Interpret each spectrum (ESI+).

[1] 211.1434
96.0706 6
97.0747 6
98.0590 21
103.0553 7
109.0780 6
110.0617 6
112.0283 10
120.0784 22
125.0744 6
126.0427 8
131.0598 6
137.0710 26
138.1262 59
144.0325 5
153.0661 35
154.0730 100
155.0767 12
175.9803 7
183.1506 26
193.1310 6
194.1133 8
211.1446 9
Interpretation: Peaks explained: 183.1506 C10H19N2O+, 153.0661 C7H9N2O2+, 138.1262 C9H16N+, 137.0710 C7H9N2O+, 103.0553 C8H7+, 98.0590 C5H8NO+. The ion is C11H19N2O2+. Class: Carboxylic acids and derivatives. RT 2.8 min.

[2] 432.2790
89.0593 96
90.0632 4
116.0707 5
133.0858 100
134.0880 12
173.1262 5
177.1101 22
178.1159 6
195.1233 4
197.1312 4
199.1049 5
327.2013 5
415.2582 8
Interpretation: Fragment formulas: 133.0858 C6H13O3+, 89.0593 C4H9O2+. The ion is C18H42NO10+. Class: Organooxygen compounds. RT 3.0 min.

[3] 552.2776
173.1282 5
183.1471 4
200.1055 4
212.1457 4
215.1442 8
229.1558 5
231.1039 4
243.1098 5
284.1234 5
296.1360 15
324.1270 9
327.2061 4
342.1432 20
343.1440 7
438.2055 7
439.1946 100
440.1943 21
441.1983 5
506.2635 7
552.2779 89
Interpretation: Main product ions: 438.2055 C24H28N3O5+, 215.1442 C15H19O+. Ion C27H39N5NaO6+, likely [M+Na]+ of C27H39N5O6; structure open. Class: Polypeptides. RT 3.7 min.
Chance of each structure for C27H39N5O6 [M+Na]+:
- CCC(C)C(NC(=O)C1CCCN1C(=O)C(Cc1ccccc1)NC(=O)C1CCCN1C(=O)CN)C(=O)O (48%)
- CC(C)CC(NC(=O)C1CCCN1C(=O)C(Cc1ccccc1)NC(=O)C1CCCN1C(=O)CN)C(=O)O (11%)
- not listed (41%)

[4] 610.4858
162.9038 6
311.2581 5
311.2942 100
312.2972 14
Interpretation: The ion is C32H68NO9+. This ion alone may not settle the call. RT 9.4 min.

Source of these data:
Acquired on: maXis
Time: 12 h
Setting: bioreactor
Title: Bile Acid Bioreactor Samples
Keywords: Bile Acids
Repository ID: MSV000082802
